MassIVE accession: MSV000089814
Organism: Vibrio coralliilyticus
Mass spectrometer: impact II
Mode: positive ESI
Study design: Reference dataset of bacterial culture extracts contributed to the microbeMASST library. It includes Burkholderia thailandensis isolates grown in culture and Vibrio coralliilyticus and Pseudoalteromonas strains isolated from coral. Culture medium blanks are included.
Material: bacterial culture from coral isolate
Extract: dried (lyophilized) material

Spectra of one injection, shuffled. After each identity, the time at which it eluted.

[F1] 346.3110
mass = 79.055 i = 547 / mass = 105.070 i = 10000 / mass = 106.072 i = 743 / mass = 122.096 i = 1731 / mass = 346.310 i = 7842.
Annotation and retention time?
Fragment formulas: 122.096 C8H12N+, 105.070 C8H9+, 79.055 C6H7+. C23H40NO+; most likely C23H39NO as [M+H]+. No structure assigned. Likely class: Fatty Acyls. RT = 17.2 min

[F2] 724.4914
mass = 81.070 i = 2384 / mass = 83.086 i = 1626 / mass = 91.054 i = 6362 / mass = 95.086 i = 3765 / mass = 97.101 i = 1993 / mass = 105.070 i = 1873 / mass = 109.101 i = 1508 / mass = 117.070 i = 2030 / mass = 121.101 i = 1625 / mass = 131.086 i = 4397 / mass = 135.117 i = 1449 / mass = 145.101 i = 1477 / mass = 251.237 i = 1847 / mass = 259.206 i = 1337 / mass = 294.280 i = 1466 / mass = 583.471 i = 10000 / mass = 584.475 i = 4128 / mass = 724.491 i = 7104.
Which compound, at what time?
Peaks explained: 131.086 C10H11+, 117.070 C9H9+, 97.101 C7H13+, 95.086 C7H11+, 91.054 C7H7+, 81.070 C6H9+. Fragments are those of a phosphatidylethanolamine. Mass fits PE 35:5, C40H70NO8P, as [M+H]+. RT = 20.2 min

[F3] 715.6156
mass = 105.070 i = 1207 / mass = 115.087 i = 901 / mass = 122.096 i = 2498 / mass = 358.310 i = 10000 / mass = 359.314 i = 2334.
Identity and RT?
Fragment formulas: 358.310 C24H40NO+, 122.096 C8H12N+, 105.070 C8H9+. The ion is C48H79N2O2+. RT = 17.0 min

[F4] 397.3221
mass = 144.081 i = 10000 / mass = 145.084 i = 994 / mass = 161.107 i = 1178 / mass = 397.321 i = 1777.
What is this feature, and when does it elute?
C26H41N2O+; most likely C26H40N2O as [M+H]+. No structure assigned. Likely class: Indoles and derivatives. RT = 16.7 min

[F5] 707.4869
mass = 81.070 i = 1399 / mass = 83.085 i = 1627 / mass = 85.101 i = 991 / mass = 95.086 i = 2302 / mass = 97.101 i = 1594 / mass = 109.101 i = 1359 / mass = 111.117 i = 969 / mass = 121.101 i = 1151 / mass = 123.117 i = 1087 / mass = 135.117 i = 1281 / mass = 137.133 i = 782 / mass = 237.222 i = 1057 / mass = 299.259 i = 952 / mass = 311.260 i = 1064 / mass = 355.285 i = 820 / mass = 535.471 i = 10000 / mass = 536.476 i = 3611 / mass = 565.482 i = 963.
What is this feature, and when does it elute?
C37H72O10P+; most likely C37H71O10P as [M+H]+. No structure assigned. Likely class: Glycerophospholipids. RT = 20.0 min

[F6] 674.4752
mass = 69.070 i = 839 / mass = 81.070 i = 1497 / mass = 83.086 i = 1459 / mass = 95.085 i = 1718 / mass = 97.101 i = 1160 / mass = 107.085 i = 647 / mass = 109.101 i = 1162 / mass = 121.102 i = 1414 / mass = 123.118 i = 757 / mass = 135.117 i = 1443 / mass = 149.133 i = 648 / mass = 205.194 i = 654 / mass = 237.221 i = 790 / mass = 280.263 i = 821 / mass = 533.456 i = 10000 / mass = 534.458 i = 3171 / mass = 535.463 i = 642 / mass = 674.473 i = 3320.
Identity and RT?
Lipid: PE 31:2 (C36H68NO8P, [M+H]+). RT = 19.6 min

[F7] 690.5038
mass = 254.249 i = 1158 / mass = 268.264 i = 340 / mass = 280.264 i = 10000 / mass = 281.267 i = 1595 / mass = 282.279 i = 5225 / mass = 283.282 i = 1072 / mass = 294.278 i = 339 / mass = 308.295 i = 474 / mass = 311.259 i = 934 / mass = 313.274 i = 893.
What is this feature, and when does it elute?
Main product ions: 282.279 C18H36NO+, 280.264 C18H34NO+. The ion is C37H73NO8P+. Likely class: Glycerophospholipids. RT = 19.9 min

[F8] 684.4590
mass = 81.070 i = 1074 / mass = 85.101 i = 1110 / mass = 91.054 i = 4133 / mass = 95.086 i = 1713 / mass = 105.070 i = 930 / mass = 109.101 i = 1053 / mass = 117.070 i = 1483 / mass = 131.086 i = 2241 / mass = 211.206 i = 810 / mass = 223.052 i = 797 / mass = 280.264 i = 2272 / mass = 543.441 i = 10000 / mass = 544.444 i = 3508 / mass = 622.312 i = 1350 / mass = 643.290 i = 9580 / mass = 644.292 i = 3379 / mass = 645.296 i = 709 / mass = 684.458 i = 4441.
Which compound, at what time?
phosphatidylethanolamine; PE 32:4; C37H66NO8P; [M+H]+. RT = 19.0 min

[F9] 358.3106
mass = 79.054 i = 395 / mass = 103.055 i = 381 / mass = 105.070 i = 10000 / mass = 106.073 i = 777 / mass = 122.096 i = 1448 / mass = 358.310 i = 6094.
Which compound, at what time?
C24H40NO+; most likely C24H39NO as [M+H]+. No structure assigned. RT = 17.2 min

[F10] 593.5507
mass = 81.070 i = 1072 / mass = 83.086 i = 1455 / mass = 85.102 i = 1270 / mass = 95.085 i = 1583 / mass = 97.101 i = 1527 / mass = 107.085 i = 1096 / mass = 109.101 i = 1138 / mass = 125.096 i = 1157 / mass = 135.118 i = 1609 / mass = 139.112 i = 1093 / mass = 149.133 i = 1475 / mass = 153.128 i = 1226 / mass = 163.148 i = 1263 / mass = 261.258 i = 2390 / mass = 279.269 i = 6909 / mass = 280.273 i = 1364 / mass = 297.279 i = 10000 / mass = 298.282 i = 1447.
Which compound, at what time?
Fragments: 297.279 C19H37O2+, 279.269 C19H35O+, 261.258 C19H33+, 135.118 C10H15+. The ion is C38H73O4+. RT = 17.8 min

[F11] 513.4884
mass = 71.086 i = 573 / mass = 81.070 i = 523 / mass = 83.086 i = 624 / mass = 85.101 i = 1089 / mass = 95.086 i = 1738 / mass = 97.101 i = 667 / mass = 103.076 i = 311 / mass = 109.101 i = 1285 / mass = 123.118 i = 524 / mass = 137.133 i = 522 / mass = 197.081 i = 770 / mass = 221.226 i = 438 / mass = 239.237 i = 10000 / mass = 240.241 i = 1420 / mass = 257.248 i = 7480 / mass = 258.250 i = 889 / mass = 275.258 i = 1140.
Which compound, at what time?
The ion is C32H65O4+. Likely class: Fatty Acyls. RT = 16.8 min

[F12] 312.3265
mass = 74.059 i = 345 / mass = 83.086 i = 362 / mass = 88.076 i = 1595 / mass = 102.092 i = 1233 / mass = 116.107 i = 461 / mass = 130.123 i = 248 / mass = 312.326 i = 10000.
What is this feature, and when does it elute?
Assigned ions: 130.123 C7H16NO+, 116.107 C6H14NO+, 102.092 C5H12NO+, 88.076 C4H10NO+, 83.086 C6H11+, 74.059 C3H8NO+. C20H42NO+; most likely C20H41NO as [M+H]+. No structure assigned. RT = 18.7 min.
Candidates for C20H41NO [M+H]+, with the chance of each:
- Icosanamide, CCCCCCCCCCCCCCCCCCCC(N)=O 22%
- N-octadecylacetamide, CCCCCCCCCCCCCCCCCCNC(C)=O 4%
- not listed 74%

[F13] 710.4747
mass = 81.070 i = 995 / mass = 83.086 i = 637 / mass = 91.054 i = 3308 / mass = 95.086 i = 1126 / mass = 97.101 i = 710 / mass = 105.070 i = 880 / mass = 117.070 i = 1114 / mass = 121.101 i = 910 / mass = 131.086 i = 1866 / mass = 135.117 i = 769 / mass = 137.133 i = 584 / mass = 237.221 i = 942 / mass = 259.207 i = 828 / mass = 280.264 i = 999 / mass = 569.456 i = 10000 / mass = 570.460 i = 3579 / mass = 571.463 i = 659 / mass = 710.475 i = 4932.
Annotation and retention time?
Main product ions: 131.086 C10H11+, 91.054 C7H7+. [M+H]+ of PE 34:5, C39H68NO8P (rule-based lipid annotation). RT = 19.3 min

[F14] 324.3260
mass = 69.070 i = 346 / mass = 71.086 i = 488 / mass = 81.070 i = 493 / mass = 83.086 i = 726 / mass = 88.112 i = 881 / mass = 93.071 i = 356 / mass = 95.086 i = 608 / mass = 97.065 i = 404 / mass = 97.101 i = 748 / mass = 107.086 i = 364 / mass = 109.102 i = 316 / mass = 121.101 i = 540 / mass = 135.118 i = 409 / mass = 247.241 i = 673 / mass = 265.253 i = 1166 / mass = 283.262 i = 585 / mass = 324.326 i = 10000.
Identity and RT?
Fragments: 265.253 C18H33O+, 247.241 C18H31+, 97.101 C7H13+, 95.086 C7H11+, 88.112 C5H14N+, 83.086 C6H11+. The ion is C21H42NO+. RT = 17.1 min

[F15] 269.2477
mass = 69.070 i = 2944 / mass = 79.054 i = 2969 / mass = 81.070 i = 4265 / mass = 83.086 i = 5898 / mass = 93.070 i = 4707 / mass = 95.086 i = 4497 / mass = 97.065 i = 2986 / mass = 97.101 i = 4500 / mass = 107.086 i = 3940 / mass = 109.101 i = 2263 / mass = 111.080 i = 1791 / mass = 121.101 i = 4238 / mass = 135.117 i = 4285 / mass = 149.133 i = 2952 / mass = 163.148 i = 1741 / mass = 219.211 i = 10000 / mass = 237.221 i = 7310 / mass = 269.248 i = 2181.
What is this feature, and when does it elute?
The ion is C17H33O2+. Likely class: Fatty Acyls. Possibly formed in the source. RT = 18.2 min

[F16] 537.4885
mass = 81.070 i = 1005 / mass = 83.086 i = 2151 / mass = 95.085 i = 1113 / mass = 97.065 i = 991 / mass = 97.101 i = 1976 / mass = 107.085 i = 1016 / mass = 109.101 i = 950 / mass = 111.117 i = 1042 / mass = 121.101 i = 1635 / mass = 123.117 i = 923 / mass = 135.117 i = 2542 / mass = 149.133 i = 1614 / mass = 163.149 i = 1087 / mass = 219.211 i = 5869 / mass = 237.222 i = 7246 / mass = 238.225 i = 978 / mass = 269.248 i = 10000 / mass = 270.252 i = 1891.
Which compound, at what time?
The ion is C34H65O4+. Likely class: Fatty Acyls. RT = 18.2 min

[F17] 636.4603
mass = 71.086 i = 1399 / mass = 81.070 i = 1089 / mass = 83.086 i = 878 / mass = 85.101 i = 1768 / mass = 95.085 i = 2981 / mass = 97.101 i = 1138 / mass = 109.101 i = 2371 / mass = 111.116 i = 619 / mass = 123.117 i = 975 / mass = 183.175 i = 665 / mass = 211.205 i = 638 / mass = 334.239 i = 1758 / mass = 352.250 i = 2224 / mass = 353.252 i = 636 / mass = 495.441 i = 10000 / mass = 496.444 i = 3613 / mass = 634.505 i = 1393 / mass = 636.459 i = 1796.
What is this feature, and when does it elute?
Peaks explained: 495.441 C31H59O4+, 109.101 C8H13+, 95.085 C7H11+, 85.101 C6H13+. Fragments are those of a phosphatidylethanolamine. Mass fits PE 28:0, C33H66NO8P, as [M+H]+. Only the total of carbons and double bonds is known. RT = 20.0 min

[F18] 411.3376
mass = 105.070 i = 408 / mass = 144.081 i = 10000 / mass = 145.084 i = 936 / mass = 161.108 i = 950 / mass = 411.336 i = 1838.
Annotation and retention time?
Assigned ions: 161.108 C10H13N2+, 144.081 C10H10N+, 105.070 C8H9+. C27H43N2O+; most likely C27H42N2O as [M+H]+. No structure assigned. Likely class: Indoles and derivatives. RT = 17.2 min

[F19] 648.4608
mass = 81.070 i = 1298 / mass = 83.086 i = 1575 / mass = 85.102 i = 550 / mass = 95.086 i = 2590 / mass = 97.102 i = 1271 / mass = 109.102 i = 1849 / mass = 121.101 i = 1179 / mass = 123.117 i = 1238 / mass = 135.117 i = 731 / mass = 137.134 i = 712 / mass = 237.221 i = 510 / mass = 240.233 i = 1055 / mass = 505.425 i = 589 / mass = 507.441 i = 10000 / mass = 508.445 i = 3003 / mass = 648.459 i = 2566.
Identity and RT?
Peaks explained: 507.441 C32H59O4+, 109.102 C8H13+, 95.086 C7H11+. phosphatidylethanolamine; PE 29:1; C34H66NO8P; [M+H]+. RT = 19.2 min

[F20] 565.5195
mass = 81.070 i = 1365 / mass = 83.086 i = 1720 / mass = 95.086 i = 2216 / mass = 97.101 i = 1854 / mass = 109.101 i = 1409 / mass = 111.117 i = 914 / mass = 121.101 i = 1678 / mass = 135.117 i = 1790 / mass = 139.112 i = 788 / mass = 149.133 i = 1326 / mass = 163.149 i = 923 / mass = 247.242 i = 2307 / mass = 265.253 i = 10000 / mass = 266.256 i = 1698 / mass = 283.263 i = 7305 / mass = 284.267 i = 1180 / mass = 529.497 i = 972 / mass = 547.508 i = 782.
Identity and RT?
Assigned ions: 283.263 C18H35O2+, 265.253 C18H33O+, 247.242 C18H31+, 95.086 C7H11+. The ion is C36H69O4+. Likely class: Fatty Acyls. RT = 17.1 min

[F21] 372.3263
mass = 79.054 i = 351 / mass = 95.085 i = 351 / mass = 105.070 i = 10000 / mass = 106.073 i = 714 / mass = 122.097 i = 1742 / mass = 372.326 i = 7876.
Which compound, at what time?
Assigned ions: 122.097 C8H12N+, 105.070 C8H9+. C25H42NO+; most likely C25H41NO as [M+H]+. No structure assigned. Likely class: Benzene and substituted derivatives. RT = 17.6 min
